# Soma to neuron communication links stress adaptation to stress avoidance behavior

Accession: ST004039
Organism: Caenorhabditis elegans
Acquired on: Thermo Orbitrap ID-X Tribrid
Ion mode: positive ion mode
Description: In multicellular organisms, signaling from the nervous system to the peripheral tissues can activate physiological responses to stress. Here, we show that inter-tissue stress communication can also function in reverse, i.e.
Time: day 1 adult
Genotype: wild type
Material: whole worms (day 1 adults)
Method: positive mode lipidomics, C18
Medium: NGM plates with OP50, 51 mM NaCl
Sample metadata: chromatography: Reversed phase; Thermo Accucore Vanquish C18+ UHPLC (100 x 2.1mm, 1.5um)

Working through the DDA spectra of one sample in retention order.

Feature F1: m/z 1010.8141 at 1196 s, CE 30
strong [>40%]: [603.534 [C39H71O4+]]
medium [10-40%]: [310.310 [C20H40NO+]]
weak [<10%]: [109.101 [C8H13+],123.117 [C9H15+],137.133,263.237,589.516,604.540]
Interpretation: Ion C59H113NO9P+, likely [M+H]+ of C59H112NO9P; structure open. Likely class: Glycerophospholipids.
Ranked candidates for C59H112NO9P [M+H]+: 44% CCCCCCCCC=CCCCCCCCC(=O)OCC(COP(=O)(O)OCCNC(=O)CCCCCCCCCCCCCCCCC)OC(=O)CCCCCCCC=CCCCCCCCC; 56% something else

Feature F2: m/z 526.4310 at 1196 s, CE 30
strong [>40%]: [89.060,133.086]
medium [10-40%]: [88.112,102.127,177.112,327.201 [C14H31O8+]]
weak [<10%]: [150.165,518.597]
Interpretation: Composition C27H60NO8+; not identified further.

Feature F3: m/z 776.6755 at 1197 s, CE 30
strong [>40%]: [491.409 [C31H55O4+],533.456 [C34H61O4+]]
medium [10-40%]: [83.085 [C6H11+],95.085 [C7H11+],97.101 [C7H13+],107.085 [C8H11+],109.101 [C8H13+],121.101 [C9H13+],123.117 [C9H15+],135.117 [C10H15+],149.132 [C11H17+],191.179 [C14H23+],209.190 [C14H25O+],479.409 [C30H55O4+],505.424 [C32H57O4+],519.440 [C33H59O4+],534.457,547.471 [C35H63O4+],561.487 [C36H65O4+],575.502 [C37H67O4+]]
weak [<10%]: [93.070 [C7H9+],311.259]
Interpretation: triacylglycerol; TG 45:3; C48H86O6; [M+NH4]+.

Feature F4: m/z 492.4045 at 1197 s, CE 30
strong [>40%]: [102.127 [C6H16N+]]
weak [<10%]: [88.112 [C5H14N+]]
Interpretation: Best ion formula, uncertain: C30H54NO4+.

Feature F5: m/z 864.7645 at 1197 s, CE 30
strong [>40%]: [95.085 [C7H11+],97.101 [C7H13+],109.101 [C8H13+],121.101 [C9H13+],123.117 [C9H15+],549.487 [C35H65O4+],565.482 [C35H65O5+],577.505 [C36H67NO4+•],579.499 [C36H67O5+],591.510,605.518]
medium [10-40%]: [91.054 [C7H7+],111.117 [C8H15+],135.116 [C10H15+],149.132 [C11H17+],325.275 [C23H35N+•],551.486,561.491,563.501 [C36H67O4+],575.512,589.526,603.540]
Interpretation: Composition C53H102NO7+; not identified further. Likely class: Glycerolipids.

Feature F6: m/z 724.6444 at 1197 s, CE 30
strong [>40%]: [83.085 [C6H11+],97.101 [C7H13+],102.128,109.101 [C8H13+],285.221 [C20H29O+],303.232,409.332,411.347 [C25H47O4+],423.347 [C26H47O4+],439.378 [C27H51O4+],605.550 [C39H73O4+],706.711]
medium [10-40%]: [95.086 [C7H11+],121.101 [C9H13+],123.117 [C9H15+],133.101 [C10H13+],135.117 [C10H15+],149.133,183.117 [C14H15+],198.068,267.213,437.360]
Interpretation: Composition C44H86NO6+; not identified further.

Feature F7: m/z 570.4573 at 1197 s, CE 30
strong [>40%]: [89.060 [C4H9O2+],133.086 [C6H13O3+]]
medium [10-40%]: [88.112,102.128,177.112 [C8H17O4+],371.222]
weak [<10%]: [157.049 [C7H9O4+],308.204,314.101,361.379]
Interpretation: Composition C29H64NO9+; not identified further. Likely class: Organooxygen compounds.

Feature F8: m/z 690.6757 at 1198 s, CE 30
strong [>40%]: [83.085 [C6H11+],88.112,95.085 [C7H11+],97.101 [C7H13+],109.101 [C8H13+],111.117 [C8H15+]]
medium [10-40%]: [81.070 [C6H9+],137.133 [C10H17+],249.860,336.194]
Interpretation: Precursor ion composition C45H88NO3+; no structure assigned.

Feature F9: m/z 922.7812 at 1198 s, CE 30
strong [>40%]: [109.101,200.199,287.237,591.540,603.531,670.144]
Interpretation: No annotation.

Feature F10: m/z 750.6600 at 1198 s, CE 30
strong [>40%]: [88.112,102.127,437.362 [C27H49O4+],465.393 [C29H53O4+]]
medium [10-40%]: [81.070 [C6H9+],83.085 [C6H11+],95.085 [C7H11+],97.101 [C7H13+],109.101 [C8H13+],121.101 [C9H13+],123.117 [C9H15+],135.117 [C10H15+],451.379,491.407 [C31H55O4+],493.427,507.439 [C32H59O4+],521.454 [C33H61O4+],549.487 [C35H65O4+],631.566 [C41H75O4+]]
weak [<10%]: [149.133 [C11H17+],505.427,535.472 [C34H63O4+]]
Interpretation: Composition C46H88NO6+; not identified further.

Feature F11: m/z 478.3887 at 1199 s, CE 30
strong [>40%]: [88.112 [C5H14N+]]
Interpretation: Composition C29H52NO4+; not identified further. Likely class: Steroids and steroid derivatives.

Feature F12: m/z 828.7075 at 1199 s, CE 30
strong [>40%]: [93.070 [C7H9+],95.085 [C7H11+],109.101 [C8H13+],121.101 [C9H13+],135.117 [C10H15+],507.440 [C32H59O4+],531.441,533.455 [C34H61O4+],535.471 [C34H63O4+],561.488 [C36H65O4+],569.455 [C37H61O4+]]
medium [10-40%]: [97.101 [C7H13+],102.128,107.085 [C8H11+],119.086 [C9H11+],123.117 [C9H15+],133.101 [C10H13+],161.133 [C12H17+],163.148 [C12H19+],559.474,585.487 [C38H65O4+],597.488]
Interpretation: Composition C52H94NO6+; not identified further. Likely class: Glycerolipids.

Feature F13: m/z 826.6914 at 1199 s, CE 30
strong [>40%]: [102.127]
medium [10-40%]: [91.054 [C7H7+],93.069 [C7H9+],95.086 [C7H11+],105.070 [C8H9+],107.086 [C8H11+],109.101 [C8H13+],119.086 [C9H11+],121.101 [C9H13+],131.086 [C10H11+],135.117 [C10H15+],159.117 [C12H15+],201.165,313.273 [C19H37O3+],507.438,535.474 [C37H61NO+•],561.489 [C39H63NO+•],597.491]
weak [<10%]: [123.117 [C9H15+],133.101 [C10H13+],145.102 [C11H13+],177.164 [C13H21+]]
Interpretation: Composition C52H92NO6+; not identified further. Likely class: Glycerolipids.

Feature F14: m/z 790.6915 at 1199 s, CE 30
strong [>40%]: [95.085 [C7H11+],97.101 [C7H13+],109.101 [C8H13+],123.116 [C9H15+],467.410 [C29H55O4+],493.428,495.441 [C31H59O4+],519.441 [C33H59O4+],531.441 [C34H59O4+],533.452,547.471 [C35H63O4+],559.470 [C36H63O4+],587.505]
medium [10-40%]: [83.086 [C6H11+],121.101 [C9H13+],135.117 [C10H15+],149.133 [C11H17+],491.412,505.428,507.438 [C32H59O4+],521.458,615.539]
Interpretation: Level 3: TG 46:3 | C49H88O6 | [M+NH4]+.

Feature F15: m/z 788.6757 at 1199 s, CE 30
strong [>40%]: [95.085 [C7H11+],102.127 [C6H16N+],123.117 [C9H15+],184.073 [C9H12O4+•],325.275,503.410,531.441 [C34H59O4+],547.472 [C35H63O4+]]
medium [10-40%]: [83.085 [C6H11+],88.112 [C5H14N+],97.065 [C6H9O+],107.085 [C8H11+],109.101 [C8H13+],121.101 [C9H13+],135.117 [C10H15+],189.166,205.196,262.099,297.242 [C18H33O3+],301.365,575.498,750.675]
Interpretation: Level 4: C49H90NO6+.

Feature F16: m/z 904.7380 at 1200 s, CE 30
strong [>40%]: [95.085 [C7H11+],119.085 [C9H11+],131.085 [C10H11+],585.488 [C38H65O4+]]
medium [10-40%]: [105.070 [C8H9+],107.085 [C8H11+],109.101 [C8H13+],117.070 [C9H9+],121.101 [C9H13+],133.101 [C10H13+],135.117 [C10H15+],145.101 [C11H13+],147.117 [C11H15+],159.116 [C12H15+],161.132 [C12H17+],173.132 [C13H17+],201.164 [C15H21+],267.210 [C20H27+],299.258 [C18H35O3+],361.274,583.472 [C38H63O4+],645.487 [C43H65O4+]]
Interpretation: Level 3: TG 55:9 | C58H94O6 | [M+NH4]+.

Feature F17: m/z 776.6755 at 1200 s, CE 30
strong [>40%]: [102.128,521.455 [C33H61O4+]]
medium [10-40%]: [83.086 [C6H11+],93.070 [C7H9+],95.085 [C7H11+],97.101 [C7H13+],103.131,109.101 [C8H13+],121.101 [C9H13+],123.117 [C9H15+],135.117 [C10H15+],492.412,519.441,520.445,533.455 [C34H61O4+],534.459,535.459 [C33H61NO4+•],548.474,549.479,577.513]
weak [<10%]: [116.144,325.272 [C20H37O3+]]
Interpretation: Composition C48H90NO6+; not identified further.

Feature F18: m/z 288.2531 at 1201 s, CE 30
strong [>40%]: [88.076 [C4H10NO+],106.086 [C4H12NO2+]]
medium [10-40%]: [227.200 [C14H27O2+ (C2H7NO lost)],288.253 [C16H34NO3+ (precursor)]]
weak [<10%]: [92.083,95.970,126.123,193.823,270.241 [C16H32NO2+ (H2O lost)]]
Interpretation: [M+H]+ of C16H33NO3: Lauryl diethanolamide, CCCCCCCCCCCC(=O)N(CCO)CCO, or an isomer much like it. Likely class: Fatty Acyls.
Ranked candidates for C16H33NO3 [M+H]+: 16% Lauryl diethanolamide, CCCCCCCCCCCC(=O)N(CCO)CCO; 84% something else

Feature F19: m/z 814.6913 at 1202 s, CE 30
strong [>40%]: [95.085 [C7H11+],109.101 [C8H13+],121.101 [C9H13+],135.117 [C10H15+],495.441 [C31H59O4+],529.424 [C34H57O4+],549.487 [C35H65O4+]]
medium [10-40%]: [91.054 [C7H7+],93.070 [C7H9+],97.101 [C7H13+],107.085 [C8H11+],119.085 [C9H11+],123.117 [C9H15+],131.085 [C10H11+],145.101 [C11H13+],201.163 [C15H21+],285.246,325.273 [C20H37O3+],547.474,557.454 [C36H61O4+],569.458,585.487 [C38H65O4+]]
Interpretation: Ion C51H92NO6+, likely [M+NH4]+ of C51H88O6; structure open. Likely class: Glycerolipids.

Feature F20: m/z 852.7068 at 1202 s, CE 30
strong [>40%]: [93.070 [C7H9+],95.085 [C7H11+],109.101 [C8H13+],121.101 [C9H13+],131.085 [C10H11+],135.117 [C10H15+],201.163 [C15H21+],325.273 [C20H37O3+],533.455 [C34H61O4+]]
medium [10-40%]: [91.054 [C7H7+],97.101 [C7H13+],105.070 [C8H9+],107.085 [C8H11+],117.070 [C9H9+],119.085 [C9H11+],133.101 [C10H13+],159.117 [C12H15+],191.179 [C14H23+],561.490 [C39H63NO+•],567.437,587.500,609.490]
Interpretation: Composition C54H94NO6+; not identified further. Likely class: Glycerolipids.

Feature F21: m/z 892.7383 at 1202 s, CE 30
strong [>40%]: [95.085 [C7H11+],105.070 [C8H9+],107.085 [C8H11+],109.101 [C8H13+],119.085 [C9H11+],121.101 [C9H13+],133.101 [C10H13+],135.117 [C10H15+],161.132 [C12H17+],595.471 [C39H63O4+],597.487 [C39H65O4+],599.504 [C39H67O4+]]
medium [10-40%]: [123.117 [C9H15+],131.085 [C10H11+],147.117 [C11H15+],149.133 [C11H17+],159.117 [C12H15+],163.148 [C12H19+],175.148 [C13H19+],337.274,571.474 [C40H61NO+•],593.453]
Interpretation: Composition C57H98NO6+; not identified further. Likely class: Glycerolipids.

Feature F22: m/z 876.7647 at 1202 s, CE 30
strong [>40%]: [95.085 [C7H11+],102.128,109.101 [C8H13+],135.117 [C10H15+],563.501 [C36H67O4+],575.502 [C37H67O4+],577.486,589.515,591.499]
medium [10-40%]: [123.116 [C9H15+],124.139,137.133,161.135,536.909,561.493,602.548 [C39H72NO3+],603.520 [C38H69NO4+•]]
Interpretation: Composition C54H102NO7+; not identified further. Likely class: Glycerolipids.

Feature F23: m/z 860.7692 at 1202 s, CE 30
strong [>40%]: [95.085 [C7H11+],102.128]
medium [10-40%]: [147.983,149.133 [C11H17+],184.073 [C9H12O4+•],190.234,218.892,329.154,488.868,541.165,545.220,575.505]
Interpretation: Composition C54H102NO6+; not identified further. Likely class: Glycerolipids.

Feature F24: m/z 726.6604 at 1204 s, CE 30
strong [>40%]: [439.380,467.410 [C29H55O4+],551.504]
medium [10-40%]: [81.070 [C6H9+],95.085 [C7H11+],97.102 [C7H13+],109.101 [C8H13+],123.117 [C9H15+],453.403,481.422,509.459,579.534 [C37H71O4+]]
Interpretation: Best ion formula, uncertain: C44H88NO6+.

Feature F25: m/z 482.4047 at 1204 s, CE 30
strong [>40%]: [89.060,133.086,283.174 [C12H27O7+]]
medium [10-40%]: [56.004,88.112,102.128,148.973,177.113,306.015,421.834]
Interpretation: Composition C25H56NO7+; not identified further. Likely class: Organooxygen compounds.
